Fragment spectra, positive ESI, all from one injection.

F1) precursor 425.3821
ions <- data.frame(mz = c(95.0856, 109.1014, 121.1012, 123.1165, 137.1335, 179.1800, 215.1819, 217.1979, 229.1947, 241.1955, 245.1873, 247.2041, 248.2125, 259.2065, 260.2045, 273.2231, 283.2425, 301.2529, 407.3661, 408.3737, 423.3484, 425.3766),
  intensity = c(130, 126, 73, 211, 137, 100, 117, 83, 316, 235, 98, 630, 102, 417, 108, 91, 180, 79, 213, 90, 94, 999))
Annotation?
The ion is C30H49O+. (p = 1.00). Retention time: 633 s.
Peak assignments: 425.3766 = C30H49O+ (precursor); 407.3661 = C30H47+ (H2O lost); 301.2529 = C21H33O+; 283.2425 = C21H31+; 273.2231 = C19H29O+; 259.2065 = C18H27O+; 247.2041 = C17H27O+; 245.1873 = C17H25O+; 241.1955 = C18H25+; 229.1947 = C17H25+; 179.1800 = C13H23+; 137.1335 = C10H17+; 123.1165 = C9H15+; 121.1012 = C9H13+; 109.1014 = C8H13+; 95.0856 = C7H11+

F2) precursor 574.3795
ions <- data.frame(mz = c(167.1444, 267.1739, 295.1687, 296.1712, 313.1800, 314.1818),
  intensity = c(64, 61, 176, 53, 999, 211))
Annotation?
Likely formula C33H48O7 ([M+NH4]+, ion C33H52NO7+). (p = 0.93). Retention time: 637 s.
Peak assignments: 313.1800 = C20H25O3+; 267.1739 = C19H23O+; 167.1444 = C11H19O+

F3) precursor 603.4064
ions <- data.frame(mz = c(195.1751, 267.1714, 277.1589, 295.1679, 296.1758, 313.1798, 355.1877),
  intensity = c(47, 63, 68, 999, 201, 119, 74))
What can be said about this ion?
The ion is C34H55N2O7+. This ion alone may not settle the call. (p = 0.91). Retention time: 638 s.
Peak assignments: 313.1798 = C20H25O3+; 277.1589 = C20H21O+; 195.1751 = C13H23O+

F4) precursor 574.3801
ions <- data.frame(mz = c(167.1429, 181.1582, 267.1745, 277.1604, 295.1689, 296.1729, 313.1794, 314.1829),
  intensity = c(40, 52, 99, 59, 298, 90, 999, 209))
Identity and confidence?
Likely formula C33H48O7 ([M+NH4]+, ion C33H52NO7+). (p = 0.93). Retention time: 653 s.
Peak assignments: 313.1794 = C20H25O3+; 277.1604 = C20H21O+; 267.1745 = C19H23O+; 181.1582 = C12H21O+; 167.1429 = C11H19O+

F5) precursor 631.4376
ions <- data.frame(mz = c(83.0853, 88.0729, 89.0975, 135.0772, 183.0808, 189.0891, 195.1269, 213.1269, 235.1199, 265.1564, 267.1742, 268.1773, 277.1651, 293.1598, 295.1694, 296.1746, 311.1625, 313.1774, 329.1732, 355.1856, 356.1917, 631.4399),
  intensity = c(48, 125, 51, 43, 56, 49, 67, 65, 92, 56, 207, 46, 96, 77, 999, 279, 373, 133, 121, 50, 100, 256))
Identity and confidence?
No confident match or formula. Retention time: 655 s.

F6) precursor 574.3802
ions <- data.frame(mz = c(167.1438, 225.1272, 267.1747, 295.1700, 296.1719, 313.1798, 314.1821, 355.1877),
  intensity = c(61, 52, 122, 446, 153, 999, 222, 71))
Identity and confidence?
Likely formula C33H48O7 ([M+NH4]+, ion C33H52NO7+). (p = 0.93). Retention time: 655 s.
Peak assignments: 355.1877 = C22H27O4+; 313.1798 = C20H25O3+; 267.1747 = C19H23O+; 225.1272 = C16H17O+; 167.1438 = C11H19O+

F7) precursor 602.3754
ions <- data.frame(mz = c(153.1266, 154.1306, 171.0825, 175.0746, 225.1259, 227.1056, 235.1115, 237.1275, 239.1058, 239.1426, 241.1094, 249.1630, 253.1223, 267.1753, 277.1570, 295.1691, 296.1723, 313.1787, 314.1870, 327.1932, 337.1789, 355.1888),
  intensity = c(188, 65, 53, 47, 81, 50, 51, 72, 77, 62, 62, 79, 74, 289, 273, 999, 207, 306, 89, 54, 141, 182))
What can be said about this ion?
Likely formula C34H48O8 ([M+NH4]+, ion C34H52NO8+). Class: Prenol lipids. (p = 0.95). Retention time: 678 s.
Peak assignments: 355.1888 = C22H27O4+; 337.1789 = C22H25O3+; 327.1932 = C21H27O3+; 313.1787 = C20H25O3+; 277.1570 = C20H21O+; 267.1753 = C19H23O+; 253.1223 = C17H17O2+; 249.1630 = C19H21+; 239.1426 = C17H19O+; 239.1058 = C16H15O2+; 237.1275 = C17H17O+; 235.1115 = C17H15O+; 227.1056 = C15H15O2+; 225.1259 = C16H17O+; 175.0746 = C11H11O2+; 153.1266 = C10H17O+

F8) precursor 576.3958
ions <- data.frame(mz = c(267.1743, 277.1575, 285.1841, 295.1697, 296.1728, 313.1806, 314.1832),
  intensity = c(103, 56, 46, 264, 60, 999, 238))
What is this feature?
Likely formula C33H50O7 ([M+NH4]+, ion C33H54NO7+). Class: Prenol lipids. (p = 0.96). Retention time: 695 s.
Peak assignments: 313.1806 = C20H25O3+; 285.1841 = C19H25O2+; 277.1575 = C20H21O+; 267.1743 = C19H23O+

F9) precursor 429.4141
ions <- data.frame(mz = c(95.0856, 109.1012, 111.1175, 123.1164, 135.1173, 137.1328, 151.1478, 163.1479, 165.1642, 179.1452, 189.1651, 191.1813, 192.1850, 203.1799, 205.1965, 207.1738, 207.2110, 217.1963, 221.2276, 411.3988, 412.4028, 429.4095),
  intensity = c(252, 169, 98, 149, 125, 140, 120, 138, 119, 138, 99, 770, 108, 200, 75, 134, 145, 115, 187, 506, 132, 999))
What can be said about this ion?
Likely formula C30H52O ([M+H]+, ion C30H53O+). (p = 0.93). Retention time: 696 s.
Peak assignments: 429.4095 = C30H53O+ (precursor); 411.3988 = C30H51+ (H2O lost); 221.2276 = C16H29+; 217.1963 = C16H25+; 207.2110 = C15H27+; 207.1738 = C14H23O+; 205.1965 = C15H25+; 203.1799 = C15H23+; 191.1813 = C14H23+; 189.1651 = C14H21+; 165.1642 = C12H21+; 163.1479 = C12H19+; 151.1478 = C11H19+; 137.1328 = C10H17+; 135.1173 = C10H15+; 123.1164 = C9H15+; 111.1175 = C8H15+; 109.1012 = C8H13+; 95.0856 = C7H11+

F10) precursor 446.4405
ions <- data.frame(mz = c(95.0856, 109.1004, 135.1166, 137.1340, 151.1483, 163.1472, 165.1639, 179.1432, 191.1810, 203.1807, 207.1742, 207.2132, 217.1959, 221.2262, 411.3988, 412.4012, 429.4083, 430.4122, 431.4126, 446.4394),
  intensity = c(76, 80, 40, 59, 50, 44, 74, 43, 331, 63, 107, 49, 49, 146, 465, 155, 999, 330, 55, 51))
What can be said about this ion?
Likely formula C30H52O ([M+NH4]+, ion C30H56NO+). (p = 0.96). Retention time: 696 s.
Peak assignments: 446.4394 = C30H56NO+ (precursor); 429.4083 = C30H53O+ (NH3 lost); 411.3988 = C30H51+ (H2O + NH3 lost); 221.2262 = C16H29+; 217.1959 = C16H25+; 207.1742 = C14H23O+; 203.1807 = C15H23+; 191.1810 = C14H23+; 179.1432 = C12H19O+; 165.1639 = C12H21+; 163.1472 = C12H19+; 151.1483 = C11H19+; 137.1340 = C10H17+; 135.1166 = C10H15+; 109.1004 = C8H13+; 95.0856 = C7H11+

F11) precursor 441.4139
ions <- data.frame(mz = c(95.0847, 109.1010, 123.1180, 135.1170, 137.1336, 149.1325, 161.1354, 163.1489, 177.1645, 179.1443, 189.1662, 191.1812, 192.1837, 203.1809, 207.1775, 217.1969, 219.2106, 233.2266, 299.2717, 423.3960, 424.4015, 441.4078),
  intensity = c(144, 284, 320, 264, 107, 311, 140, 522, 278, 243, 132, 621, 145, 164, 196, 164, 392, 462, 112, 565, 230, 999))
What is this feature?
Likely formula C31H52O ([M+H]+, ion C31H53O+). Class: Prenol lipids. (p = 0.91). Retention time: 700 s.
Peak assignments: 441.4078 = C31H53O+ (precursor); 423.3960 = C31H51+ (H2O lost); 299.2717 = C22H35+; 233.2266 = C17H29+; 219.2106 = C16H27+; 217.1969 = C16H25+; 203.1809 = C15H23+; 191.1812 = C14H23+; 179.1443 = C12H19O+; 177.1645 = C13H21+; 163.1489 = C12H19+; 149.1325 = C11H17+; 137.1336 = C10H17+; 135.1170 = C10H15+; 123.1180 = C9H15+; 109.1010 = C8H13+; 95.0847 = C7H11+

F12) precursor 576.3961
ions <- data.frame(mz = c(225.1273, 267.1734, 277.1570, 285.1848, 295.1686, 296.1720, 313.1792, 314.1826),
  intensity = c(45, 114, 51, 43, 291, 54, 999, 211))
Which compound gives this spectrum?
Likely formula C33H50O7 ([M+NH4]+, ion C33H54NO7+). Class: Prenol lipids. (p = 0.96). Retention time: 711 s.
Peak assignments: 313.1792 = C20H25O3+; 285.1848 = C19H25O2+; 277.1570 = C20H21O+; 267.1734 = C19H23O+; 225.1273 = C16H17O+

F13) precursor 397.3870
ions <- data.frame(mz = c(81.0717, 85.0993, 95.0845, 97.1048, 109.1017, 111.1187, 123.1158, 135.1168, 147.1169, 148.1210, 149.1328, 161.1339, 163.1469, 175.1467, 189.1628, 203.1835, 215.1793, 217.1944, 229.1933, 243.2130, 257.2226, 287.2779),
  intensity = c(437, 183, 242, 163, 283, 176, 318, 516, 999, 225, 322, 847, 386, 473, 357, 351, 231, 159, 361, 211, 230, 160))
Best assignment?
The ion is C29H49+. Class: Steroids and steroid derivatives. (p = 0.99). Retention time: 713 s.
Peak assignments: 243.2130 = C18H27+; 229.1933 = C17H25+; 217.1944 = C16H25+; 215.1793 = C16H23+; 189.1628 = C14H21+; 175.1467 = C13H19+; 163.1469 = C12H19+; 161.1339 = C12H17+; 149.1328 = C11H17+; 147.1169 = C11H15+; 135.1168 = C10H15+; 123.1158 = C9H15+; 109.1017 = C8H13+; 95.0845 = C7H11+; 85.0993 = C6H13+
Structure candidates for C29H52O2 [M+H-2H2O]+, most likely first: CCC(CCC(C)C1CCC2C3CCC4CC(O)CCC4(C)C3CC(O)C12C)C(C)C 0.06; Stigmastane-3,6-diol, CCC(CCC(C)C1CCC2C3CC(O)C4CC(O)CCC4(C)C3CCC12C)C(C)C 0.05; something else 0.89

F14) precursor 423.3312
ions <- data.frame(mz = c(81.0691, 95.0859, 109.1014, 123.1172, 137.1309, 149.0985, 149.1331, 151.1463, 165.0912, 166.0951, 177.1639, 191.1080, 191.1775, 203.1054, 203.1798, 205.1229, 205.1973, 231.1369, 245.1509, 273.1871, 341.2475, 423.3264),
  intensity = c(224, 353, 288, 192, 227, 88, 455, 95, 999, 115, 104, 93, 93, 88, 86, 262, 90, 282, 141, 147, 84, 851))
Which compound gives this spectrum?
The ion is C29H43O2+. Class: Prenol lipids. (p = 1.00). Retention time: 737 s.
Peak assignments: 423.3264 = C29H43O2+ (precursor); 341.2475 = C23H33O2+ (C6H10 lost); 273.1871 = C18H25O2+; 245.1509 = C16H21O2+; 231.1369 = C15H19O2+; 205.1229 = C13H17O2+; 203.1798 = C15H23+; 203.1054 = C13H15O2+; 191.1775 = C14H23+; 191.1080 = C12H15O2+; 177.1639 = C13H21+; 165.0912 = C10H13O2+; 151.1463 = C11H19+; 149.1331 = C11H17+; 137.1309 = C10H17+; 123.1172 = C9H15+; 109.1014 = C8H13+; 95.0859 = C7H11+; 81.0691 = C6H9+
Structure candidates, most likely first: Vatiquinone, CC(C)=CCCC(C)=CCCC(C)=CCCC(C)(O)CCC1=C(C)C(=O)C(C)=C(C)C1=O as [M+H-H2O]+ 0.30; CC(C)=CCCC(C)=CC=CC(C)=CCCC1(C)CCc2c(C)c(O)c(C)c(C)c2O1 as [M+H]+ 0.10; something else 0.60

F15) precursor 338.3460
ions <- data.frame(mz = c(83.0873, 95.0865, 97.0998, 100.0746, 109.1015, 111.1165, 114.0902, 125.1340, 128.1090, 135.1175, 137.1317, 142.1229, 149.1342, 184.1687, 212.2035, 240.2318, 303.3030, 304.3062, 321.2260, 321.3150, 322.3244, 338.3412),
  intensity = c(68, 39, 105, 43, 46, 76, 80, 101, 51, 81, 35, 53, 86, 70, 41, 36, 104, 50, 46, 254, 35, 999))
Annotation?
Likely formula C22H43NO ([M+H]+, ion C22H44NO+). Class: Fatty Acyls. (p = 0.95). Retention time: 741 s.
Peak assignments: 338.3412 = C22H44NO+ (precursor); 321.3150 = C22H41O+ (NH3 lost); 303.3030 = C22H39+ (H2O + NH3 lost); 240.2318 = C15H30NO+ (C7H14 lost); 184.1687 = C11H22NO+; 142.1229 = C8H16NO+; 137.1317 = C10H17+; 135.1175 = C10H15+; 125.1340 = C9H17+; 114.0902 = C6H12NO+; 111.1165 = C8H15+; 109.1015 = C8H13+; 100.0746 = C5H10NO+; 97.0998 = C7H13+; 95.0865 = C7H11+; 83.0873 = C6H11+

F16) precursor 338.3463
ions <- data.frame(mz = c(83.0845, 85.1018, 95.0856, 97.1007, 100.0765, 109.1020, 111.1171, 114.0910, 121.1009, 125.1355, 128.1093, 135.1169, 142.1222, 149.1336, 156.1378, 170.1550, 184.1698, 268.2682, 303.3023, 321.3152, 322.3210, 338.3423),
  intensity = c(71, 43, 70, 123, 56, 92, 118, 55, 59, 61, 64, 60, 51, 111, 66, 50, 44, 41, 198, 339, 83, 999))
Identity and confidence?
Likely formula C22H43NO ([M+H]+, ion C22H44NO+). Class: Fatty Acyls. (p = 0.98). Retention time: 741 s.
Peak assignments: 338.3423 = C22H44NO+ (precursor); 321.3152 = C22H41O+ (NH3 lost); 303.3023 = C22H39+ (H2O + NH3 lost); 184.1698 = C11H22NO+; 170.1550 = C10H20NO+; 156.1378 = C9H18NO+; 149.1336 = C11H17+; 142.1222 = C8H16NO+; 135.1169 = C10H15+; 121.1009 = C9H13+; 114.0910 = C6H12NO+; 111.1171 = C8H15+; 109.1020 = C8H13+; 100.0765 = C5H10NO+; 97.1007 = C7H13+; 95.0856 = C7H11+; 85.1018 = C6H13+; 83.0845 = C6H11+

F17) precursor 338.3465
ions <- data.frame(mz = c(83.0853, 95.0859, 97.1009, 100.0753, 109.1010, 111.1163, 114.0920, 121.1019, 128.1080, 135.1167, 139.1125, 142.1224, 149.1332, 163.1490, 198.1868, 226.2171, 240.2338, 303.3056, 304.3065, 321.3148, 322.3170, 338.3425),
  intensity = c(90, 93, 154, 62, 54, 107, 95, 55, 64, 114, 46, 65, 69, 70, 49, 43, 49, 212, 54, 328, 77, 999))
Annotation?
[M+H]+ of FA 22:1 amide, C22H43NO. (p = 0.97). Retention time: 743 s.
Peak assignments: 338.3425 = C22H44NO+ (precursor); 321.3148 = C22H41O+ (NH3 lost); 303.3056 = C22H39+ (H2O + NH3 lost); 240.2338 = C15H30NO+ (C7H14 lost); 226.2171 = C14H28NO+; 198.1868 = C12H24NO+; 163.1490 = C12H19+; 149.1332 = C11H17+; 142.1224 = C8H16NO+; 139.1125 = C9H15O+; 135.1167 = C10H15+; 128.1080 = C7H14NO+; 121.1019 = C9H13+; 114.0920 = C6H12NO+; 111.1163 = C8H15+; 109.1010 = C8H13+; 100.0753 = C5H10NO+; 97.1009 = C7H13+; 95.0859 = C7H11+; 83.0853 = C6H11+

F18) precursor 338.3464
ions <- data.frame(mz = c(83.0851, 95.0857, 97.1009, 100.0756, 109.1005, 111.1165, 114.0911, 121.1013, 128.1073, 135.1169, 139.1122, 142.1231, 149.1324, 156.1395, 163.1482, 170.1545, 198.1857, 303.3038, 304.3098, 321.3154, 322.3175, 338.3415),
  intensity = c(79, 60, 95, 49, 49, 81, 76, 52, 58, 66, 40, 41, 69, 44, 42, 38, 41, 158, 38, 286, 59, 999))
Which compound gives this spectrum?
Likely formula C22H43NO ([M+H]+, ion C22H44NO+). Class: Fatty Acyls. (p = 0.98). Retention time: 744 s.
Peak assignments: 338.3415 = C22H44NO+ (precursor); 321.3154 = C22H41O+ (NH3 lost); 303.3038 = C22H39+ (H2O + NH3 lost); 198.1857 = C12H24NO+; 170.1545 = C10H20NO+; 163.1482 = C12H19+; 156.1395 = C9H18NO+; 149.1324 = C11H17+; 142.1231 = C8H16NO+; 139.1122 = C9H15O+; 135.1169 = C10H15+; 128.1073 = C7H14NO+; 121.1013 = C9H13+; 114.0911 = C6H12NO+; 111.1165 = C8H15+; 109.1005 = C8H13+; 100.0756 = C5H10NO+; 97.1009 = C7H13+; 95.0857 = C7H11+; 83.0851 = C6H11+

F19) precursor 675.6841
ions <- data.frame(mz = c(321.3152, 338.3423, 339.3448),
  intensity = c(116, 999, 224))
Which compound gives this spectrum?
The ion is C44H87N2O2+. Class: Fatty Acyls. (p = 0.99). Retention time: 745 s.
Peak assignments: 338.3423 = C22H44NO+; 321.3152 = C22H41O+

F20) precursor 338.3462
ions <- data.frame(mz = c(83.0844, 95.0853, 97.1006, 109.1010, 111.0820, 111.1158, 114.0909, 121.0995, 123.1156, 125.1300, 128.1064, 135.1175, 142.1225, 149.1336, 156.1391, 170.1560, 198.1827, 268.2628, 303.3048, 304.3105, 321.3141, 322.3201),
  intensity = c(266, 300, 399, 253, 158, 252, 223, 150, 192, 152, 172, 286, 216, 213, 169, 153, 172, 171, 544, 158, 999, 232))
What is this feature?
Likely formula C22H43NO ([M+H]+, ion C22H44NO+). Class: Fatty Acyls. (p = 0.98). Retention time: 751 s.
Peak assignments: 321.3141 = C22H41O+ (NH3 lost); 303.3048 = C22H39+ (H2O + NH3 lost); 268.2628 = C17H34NO+ (C5H10 lost); 198.1827 = C12H24NO+; 156.1391 = C9H18NO+; 149.1336 = C11H17+; 142.1225 = C8H16NO+; 135.1175 = C10H15+; 128.1064 = C7H14NO+; 123.1156 = C9H15+; 121.0995 = C9H13+; 114.0909 = C6H12NO+; 111.1158 = C8H15+; 111.0820 = C7H11O+; 109.1010 = C8H13+; 97.1006 = C7H13+; 95.0853 = C7H11+; 83.0844 = C6H11+

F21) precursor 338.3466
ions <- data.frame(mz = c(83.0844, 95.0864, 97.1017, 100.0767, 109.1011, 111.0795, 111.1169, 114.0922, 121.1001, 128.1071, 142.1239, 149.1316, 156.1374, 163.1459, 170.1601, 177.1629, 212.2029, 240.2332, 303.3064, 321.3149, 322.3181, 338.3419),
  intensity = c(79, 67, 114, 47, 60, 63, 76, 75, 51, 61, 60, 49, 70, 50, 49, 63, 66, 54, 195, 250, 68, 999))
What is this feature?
Likely formula C22H43NO ([M+H]+, ion C22H44NO+). Class: Fatty Acyls. (p = 0.97). Retention time: 752 s.
Peak assignments: 338.3419 = C22H44NO+ (precursor); 321.3149 = C22H41O+ (NH3 lost); 303.3064 = C22H39+ (H2O + NH3 lost); 240.2332 = C15H30NO+ (C7H14 lost); 212.2029 = C13H26NO+; 177.1629 = C13H21+; 163.1459 = C12H19+; 156.1374 = C9H18NO+; 149.1316 = C11H17+; 142.1239 = C8H16NO+; 128.1071 = C7H14NO+; 121.1001 = C9H13+; 114.0922 = C6H12NO+; 111.1169 = C8H15+; 111.0795 = C7H11O+; 109.1011 = C8H13+; 100.0767 = C5H10NO+; 97.1017 = C7H13+; 95.0864 = C7H11+; 83.0844 = C6H11+

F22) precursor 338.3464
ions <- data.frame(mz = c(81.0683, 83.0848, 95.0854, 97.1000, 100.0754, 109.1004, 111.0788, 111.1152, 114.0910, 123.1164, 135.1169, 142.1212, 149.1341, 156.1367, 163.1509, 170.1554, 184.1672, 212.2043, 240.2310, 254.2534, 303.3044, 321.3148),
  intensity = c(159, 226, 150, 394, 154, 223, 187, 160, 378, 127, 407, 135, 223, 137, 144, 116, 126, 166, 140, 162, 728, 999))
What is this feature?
[M+H]+ of FA 22:1 amide, C22H43NO. (p = 0.95). Retention time: 753 s.
Peak assignments: 321.3148 = C22H41O+ (NH3 lost); 303.3044 = C22H39+ (H2O + NH3 lost); 240.2310 = C15H30NO+ (C7H14 lost); 184.1672 = C11H22NO+; 170.1554 = C10H20NO+; 156.1367 = C9H18NO+; 142.1212 = C8H16NO+; 135.1169 = C10H15+; 123.1164 = C9H15+; 114.0910 = C6H12NO+; 111.1152 = C8H15+; 111.0788 = C7H11O+; 109.1004 = C8H13+; 100.0754 = C5H10NO+; 97.1000 = C7H13+; 95.0854 = C7H11+; 83.0848 = C6H11+; 81.0683 = C6H9+

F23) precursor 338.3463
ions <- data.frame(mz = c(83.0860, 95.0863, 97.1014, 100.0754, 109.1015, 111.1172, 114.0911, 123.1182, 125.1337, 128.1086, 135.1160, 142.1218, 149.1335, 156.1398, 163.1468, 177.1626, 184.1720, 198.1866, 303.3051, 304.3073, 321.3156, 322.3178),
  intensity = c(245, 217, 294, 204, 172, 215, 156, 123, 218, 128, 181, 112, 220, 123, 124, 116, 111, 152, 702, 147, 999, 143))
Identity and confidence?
Likely formula C22H43NO ([M+H]+, ion C22H44NO+). Class: Fatty Acyls. (p = 0.97). Retention time: 754 s.
Peak assignments: 321.3156 = C22H41O+ (NH3 lost); 303.3051 = C22H39+ (H2O + NH3 lost); 198.1866 = C12H24NO+; 177.1626 = C13H21+; 163.1468 = C12H19+; 156.1398 = C9H18NO+; 149.1335 = C11H17+; 142.1218 = C8H16NO+; 135.1160 = C10H15+; 128.1086 = C7H14NO+; 125.1337 = C9H17+; 123.1182 = C9H15+; 114.0911 = C6H12NO+; 111.1172 = C8H15+; 109.1015 = C8H13+; 100.0754 = C5H10NO+; 97.1014 = C7H13+; 95.0863 = C7H11+; 83.0860 = C6H11+

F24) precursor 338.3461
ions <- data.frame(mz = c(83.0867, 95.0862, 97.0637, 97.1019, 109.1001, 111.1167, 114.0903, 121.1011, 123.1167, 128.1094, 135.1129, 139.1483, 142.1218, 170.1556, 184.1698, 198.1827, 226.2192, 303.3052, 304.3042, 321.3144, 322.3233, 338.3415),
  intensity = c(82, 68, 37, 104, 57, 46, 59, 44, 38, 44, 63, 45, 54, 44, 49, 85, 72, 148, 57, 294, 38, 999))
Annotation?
Likely formula C22H43NO ([M+H]+, ion C22H44NO+). Class: Fatty Acyls. (p = 0.95). Retention time: 757 s.
Peak assignments: 338.3415 = C22H44NO+ (precursor); 321.3144 = C22H41O+ (NH3 lost); 303.3052 = C22H39+ (H2O + NH3 lost); 198.1827 = C12H24NO+; 184.1698 = C11H22NO+; 170.1556 = C10H20NO+; 142.1218 = C8H16NO+; 139.1483 = C10H19+; 123.1167 = C9H15+; 121.1011 = C9H13+; 114.0903 = C6H12NO+; 111.1167 = C8H15+; 109.1001 = C8H13+; 97.1019 = C7H13+; 97.0637 = C6H9O+; 95.0862 = C7H11+; 83.0867 = C6H11+

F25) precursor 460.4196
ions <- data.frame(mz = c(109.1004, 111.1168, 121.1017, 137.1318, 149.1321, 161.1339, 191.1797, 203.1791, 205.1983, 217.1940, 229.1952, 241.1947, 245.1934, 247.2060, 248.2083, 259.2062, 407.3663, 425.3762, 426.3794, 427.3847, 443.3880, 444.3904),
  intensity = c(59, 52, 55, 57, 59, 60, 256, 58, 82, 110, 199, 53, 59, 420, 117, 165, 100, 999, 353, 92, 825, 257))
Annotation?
Likely formula C30H50O2 ([M+NH4]+, ion C30H54NO2+). (p = 0.95). Retention time: 759 s.
Peak assignments: 443.3880 = C30H51O2+ (NH3 lost); 425.3762 = C30H49O+ (H2O + NH3 lost); 407.3663 = C30H47+ (2 H2O + NH3 lost); 259.2062 = C18H27O+; 247.2060 = C17H27O+; 241.1947 = C18H25+; 229.1952 = C17H25+; 217.1940 = C16H25+; 203.1791 = C15H23+; 191.1797 = C14H23+; 161.1339 = C12H17+; 149.1321 = C11H17+; 137.1318 = C10H17+; 121.1017 = C9H13+; 111.1168 = C8H15+; 109.1004 = C8H13+

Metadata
Source given for the study: eudicotyledons
Mass spectrometer: Maxis II q-TOF
Preparation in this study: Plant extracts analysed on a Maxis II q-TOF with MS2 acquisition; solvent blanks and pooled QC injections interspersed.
Sample: material: stem
Project: Various plant parts
Accession: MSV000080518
